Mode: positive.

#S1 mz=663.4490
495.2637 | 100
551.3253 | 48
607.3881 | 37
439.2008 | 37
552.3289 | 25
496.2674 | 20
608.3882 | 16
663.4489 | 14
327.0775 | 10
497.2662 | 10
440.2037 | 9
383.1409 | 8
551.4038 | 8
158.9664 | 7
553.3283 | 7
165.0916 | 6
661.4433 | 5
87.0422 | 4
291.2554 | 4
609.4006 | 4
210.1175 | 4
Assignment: [M+H]+ of C42H63O4P. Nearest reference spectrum Tris(2,4-di-tert-butylphenyl)phosphate, CC(C)(C)c1ccc(OP(=O)(Oc2ccc(C(C)(C)C)cc2C(C)(C)C)Oc2ccc(C(C)(C)C)cc2C(C)(C)C)c(C(C)(C)C)c1; the fit is partial, so an isomer is as likely. It comes off at 655 s.
Peaks: 327.0775 C18H16O4P+; 383.1409 C22H24O4P+; 439.2008 C26H32O4P+; 495.2637 C30H40O4P+ loss of C12H24; 551.3253 C34H48O4P+ loss of C8H16; 607.3881 C38H56O4P+ loss of C4H8

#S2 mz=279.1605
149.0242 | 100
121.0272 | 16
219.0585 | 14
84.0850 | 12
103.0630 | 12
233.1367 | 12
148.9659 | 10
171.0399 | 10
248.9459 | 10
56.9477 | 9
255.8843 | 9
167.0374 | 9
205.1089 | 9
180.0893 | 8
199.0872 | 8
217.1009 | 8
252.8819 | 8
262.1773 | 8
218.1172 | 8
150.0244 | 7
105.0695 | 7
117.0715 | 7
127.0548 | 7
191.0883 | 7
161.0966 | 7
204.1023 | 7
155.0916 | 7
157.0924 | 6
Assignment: The ion is C16H23O4+. It comes off at 516 s.
Candidates for C16H22O4 [M+H]+, with the chance of each: Octyl hydrogen phthalate, CCCCCCCCOC(=O)c1ccccc1C(=O)O: 0.11; Diisobutyl phthalate, CC(C)COC(=O)c1ccccc1C(=O)OCC(C)C: 0.05; Dibutyl phthalate, CCCCOC(=O)c1ccccc1C(=O)OCCCC: 0.04; none of these: 0.80
Peaks: 105.0695 C8H9+ loss of C8H14O4; 117.0715 C9H9+ loss of C7H14O4; 121.0272 C7H5O2+ loss of C9H18O2; 127.0548 C10H7+ loss of C6H16O4; 149.0242 C8H5O3+ loss of C8H18O; 161.0966 C11H13O+ loss of C5H10O3

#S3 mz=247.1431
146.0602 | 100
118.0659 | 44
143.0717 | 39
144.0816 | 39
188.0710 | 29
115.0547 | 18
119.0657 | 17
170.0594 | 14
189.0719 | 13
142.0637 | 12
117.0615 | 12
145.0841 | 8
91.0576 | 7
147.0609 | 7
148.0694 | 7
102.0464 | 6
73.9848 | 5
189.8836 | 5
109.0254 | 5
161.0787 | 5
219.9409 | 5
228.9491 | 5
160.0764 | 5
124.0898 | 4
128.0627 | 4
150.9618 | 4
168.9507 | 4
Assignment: The ion is C14H19N2O2+. It comes off at 78 s.
Peaks: 115.0547 C9H7+ loss of C5H12N2O2; 118.0659 C8H8N+ loss of C6H11NO2; 144.0816 C10H10N+ loss of C4H9NO2; 146.0602 C9H8NO+ loss of C5H11NO; 160.0764 C10H10NO+ loss of C4H9NO; 170.0594 C11H8NO+ loss of C3H11NO; 188.0710 C11H10NO2+ loss of C3H9N

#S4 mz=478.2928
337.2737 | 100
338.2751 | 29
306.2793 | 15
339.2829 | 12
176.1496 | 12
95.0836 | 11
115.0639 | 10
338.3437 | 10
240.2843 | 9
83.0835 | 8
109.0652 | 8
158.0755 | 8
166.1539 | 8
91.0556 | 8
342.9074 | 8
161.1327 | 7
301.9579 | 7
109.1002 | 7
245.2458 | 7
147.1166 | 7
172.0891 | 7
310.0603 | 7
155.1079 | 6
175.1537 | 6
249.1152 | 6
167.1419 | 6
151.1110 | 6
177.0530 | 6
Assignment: lysophosphatidylethanolamine; LPE 18:2; C23H44NO7P; [M+H]+. Double-bond position and branching are not determined. It comes off at 371 s.
Peaks: 91.0556 C7H7+; 109.0652 C7H9O+; 109.1002 C8H13+; 147.1166 C11H15+; 151.1110 C10H15O+; 155.1079 C9H15O2+; 161.1327 C12H17+; 167.1419 C11H19O+; 245.2458 C15H33O2+; 306.2793 C20H36NO+ loss of C3H9O6P; 337.2737 C21H37O3+ loss of C2H8NO4P; 338.3437 C22H44NO+ loss of CHO6P

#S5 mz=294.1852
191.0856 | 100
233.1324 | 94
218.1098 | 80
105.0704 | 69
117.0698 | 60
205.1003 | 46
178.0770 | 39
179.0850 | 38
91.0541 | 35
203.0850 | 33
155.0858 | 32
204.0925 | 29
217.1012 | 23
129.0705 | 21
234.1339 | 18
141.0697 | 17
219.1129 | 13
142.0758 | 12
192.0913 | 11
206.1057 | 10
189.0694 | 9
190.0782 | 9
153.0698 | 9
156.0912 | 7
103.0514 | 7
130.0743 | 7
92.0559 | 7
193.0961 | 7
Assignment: The ion is C20H24NO+. Likely class: Dibenzocycloheptenes. It comes off at 282 s.
Peaks: 91.0541 C7H7+; 105.0704 C8H9+ loss of C12H15NO; 117.0698 C9H9+ loss of C11H15NO; 129.0705 C10H9+ loss of C10H15NO; 141.0697 C11H9+ loss of C9H15NO; 153.0698 C12H9+ loss of C8H15NO; 155.0858 C12H11+ loss of C8H13NO; 179.0850 C14H11+ loss of C6H13NO; 191.0856 C15H11+ loss of C5H13NO; 205.1003 C16H13+ loss of C4H11NO; 217.1012 C17H13+ loss of C3H11NO; 233.1324 C18H17+ loss of C2H7NO

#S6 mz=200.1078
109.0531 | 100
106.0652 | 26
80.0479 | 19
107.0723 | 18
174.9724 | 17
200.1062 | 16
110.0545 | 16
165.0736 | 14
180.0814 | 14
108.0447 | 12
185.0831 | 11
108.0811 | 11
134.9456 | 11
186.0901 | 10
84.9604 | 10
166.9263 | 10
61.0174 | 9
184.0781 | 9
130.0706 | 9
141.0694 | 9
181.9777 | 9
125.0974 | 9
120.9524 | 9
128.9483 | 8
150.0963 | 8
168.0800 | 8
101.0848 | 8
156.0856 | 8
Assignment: Likely formula C13H13NO ([M+H]+, ion C13H14NO+). It comes off at 307 s.
Candidates for C13H13NO [M+H]+, with the chance of each: p-(p-Toluidino)phenol, Cc1ccc(Nc2ccc(O)cc2)cc1: 0.41; 3-(4-methylanilino)phenol, Cc1ccc(Nc2cccc(O)c2)cc1: 0.05; none of these: 0.54
Peaks: 106.0652 C7H8N+ loss of C6H6O; 108.0447 C6H6NO+ loss of C7H8; 108.0811 C7H10N+ loss of C6H4O; 141.0694 C11H9+ loss of C2H5NO; 168.0800 C12H10N+ loss of CH4O; 186.0901 C12H12NO+ loss of CH2; 200.1062 C13H14NO+ (precursor)

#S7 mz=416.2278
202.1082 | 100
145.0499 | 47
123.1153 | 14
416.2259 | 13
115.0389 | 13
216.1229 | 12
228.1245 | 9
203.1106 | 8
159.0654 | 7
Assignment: Likely formula C20H33NO8 ([M+H]+, ion C20H34NO8+). It comes off at 177 s.
Candidates for C20H33NO8 [M+H]+, with the chance of each: COC(=O)CCC(=O)OC1CC(C)(C)N(CCOC(=O)CCC(=O)O)C(C)(C)C1 (in silico): 0.21; none of these: 0.79
Peaks: 115.0389 C5H7O3+; 145.0499 C6H9O4+; 159.0654 C7H11O4+; 202.1082 C9H16NO4+; 216.1229 C10H18NO4+; 228.1245 C11H18NO4+ loss of C9H16O4; 416.2259 C20H34NO8+ (precursor)

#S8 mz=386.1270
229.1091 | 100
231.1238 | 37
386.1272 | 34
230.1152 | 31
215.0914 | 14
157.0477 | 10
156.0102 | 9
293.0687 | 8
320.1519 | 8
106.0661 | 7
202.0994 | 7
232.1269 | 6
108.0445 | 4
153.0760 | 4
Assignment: Likely formula C18H19N5O3S ([M+H]+, ion C18H20N5O3S+). Likely class: Benzene and substituted derivatives. It comes off at 323 s.
Candidates for C18H19N5O3S [M+H]+, with the chance of each: Nc1ccc(S(=O)(=O)Nc2nc3ccccc3nc2N2CCOCC2)cc1: 0.11; none of these: 0.89
Peaks: 106.0661 C7H8N+; 108.0445 C6H6NO+; 153.0760 C6H9N4O+; 229.1091 C12H13N4O+ loss of C6H7NO2S; 231.1238 C12H15N4O+ loss of C6H5NO2S; 320.1519 C18H18N5O+ loss of H2O2S; 386.1272 C18H20N5O3S+ (precursor)

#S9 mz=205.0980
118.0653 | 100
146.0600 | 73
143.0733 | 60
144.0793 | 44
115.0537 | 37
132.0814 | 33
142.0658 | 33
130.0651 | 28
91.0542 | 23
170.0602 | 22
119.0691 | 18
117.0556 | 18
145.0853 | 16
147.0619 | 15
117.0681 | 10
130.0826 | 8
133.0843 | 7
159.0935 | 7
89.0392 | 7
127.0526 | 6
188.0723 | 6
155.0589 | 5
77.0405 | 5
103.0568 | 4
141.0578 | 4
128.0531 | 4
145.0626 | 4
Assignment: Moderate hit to Tryptophan, c1ccc2[nH]cc(CC(N)C(=O)O)c2c1; C11H12N2O2 as [M+H]+. The formula is firmer than the structure. It comes off at 55 s.
Peaks: 91.0542 C7H7+ loss of C4H6N2O2; 115.0537 C9H7+ loss of C2H6N2O2; 118.0653 C8H8N+ loss of C3H5NO2; 130.0651 C9H8N+ loss of C2H5NO2; 132.0814 C9H10N+ loss of C2H3NO2; 142.0658 C10H8N+ loss of CH5NO2; 146.0600 C9H8NO+ loss of C2H5NO; 159.0935 C10H11N2+ loss of CH2O2; 170.0602 C11H8NO+ loss of H2O + NH3; 188.0723 C11H10NO2+ loss of NH3

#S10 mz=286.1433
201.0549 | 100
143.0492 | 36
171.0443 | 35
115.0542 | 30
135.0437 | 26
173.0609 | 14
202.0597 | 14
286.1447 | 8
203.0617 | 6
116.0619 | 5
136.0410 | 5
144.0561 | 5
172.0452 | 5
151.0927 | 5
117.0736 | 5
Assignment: Tentative: Piperine (C17H19NO3, [M+H]+), O=C(C=CC=Cc1ccc2c(c1)OCO2)N1CCCCC1, or a close isomer. It comes off at 335 s.
Peaks: 115.0542 C9H7+ loss of C8H13NO3; 135.0437 C8H7O2+ loss of C9H13NO; 143.0492 C10H7O+ loss of C7H13NO2; 171.0443 C11H7O2+ loss of C6H13NO; 173.0609 C11H9O2+ loss of C6H11NO; 201.0549 C12H9O3+ loss of C5H11N; 286.1447 C17H20NO3+ (precursor)

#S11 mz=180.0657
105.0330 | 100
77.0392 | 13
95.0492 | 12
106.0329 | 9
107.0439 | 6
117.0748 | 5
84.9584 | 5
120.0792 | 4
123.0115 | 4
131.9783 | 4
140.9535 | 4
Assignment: The ion is C9H10NO3+. Likely class: Benzene and substituted derivatives. It comes off at 90 s.
Peaks: 77.0392 C6H5+ loss of C3H5NO3; 95.0492 C6H7O+ loss of C3H3NO2; 105.0330 C7H5O+ loss of C2H5NO2

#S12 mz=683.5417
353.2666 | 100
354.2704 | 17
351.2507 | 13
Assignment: The ion is C38H76NaO8+. It comes off at 469 s.

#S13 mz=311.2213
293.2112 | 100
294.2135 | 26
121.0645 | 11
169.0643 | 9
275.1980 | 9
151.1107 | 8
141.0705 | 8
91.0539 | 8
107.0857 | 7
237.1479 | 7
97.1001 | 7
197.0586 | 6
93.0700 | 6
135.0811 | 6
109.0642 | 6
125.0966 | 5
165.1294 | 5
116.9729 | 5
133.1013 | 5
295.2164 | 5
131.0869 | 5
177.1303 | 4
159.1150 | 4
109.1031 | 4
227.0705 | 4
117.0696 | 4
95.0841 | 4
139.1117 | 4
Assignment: The ion is C18H31O4+. It comes off at 367 s.
Peaks: 91.0539 C7H7+; 93.0700 C7H9+; 95.0841 C7H11+; 97.1001 C7H13+; 107.0857 C8H11+; 109.0642 C7H9O+; 117.0696 C9H9+ loss of C9H22O4; 121.0645 C8H9O+ loss of C10H22O3; 125.0966 C8H13O+ loss of C10H18O3; 131.0869 C10H11+ loss of C8H20O4; 133.1013 C10H13+ loss of C8H18O4; 135.0811 C9H11O+ loss of C9H20O3; 139.1117 C9H15O+ loss of C9H16O3; 141.0705 C11H9+ loss of C7H22O4; 151.1107 C10H15O+ loss of C8H16O3; 165.1294 C11H17O+ loss of C7H14O3; 237.1479 C14H21O3+ loss of C4H10O; 293.2112 C18H29O3+ loss of H2O

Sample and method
Organism: Homo sapiens
MS platform: maXis
Method: RPLC positive mode, maXis impact HD
Material: breast milk
Title: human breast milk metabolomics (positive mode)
Tags: breast milk, prenatal, drugs
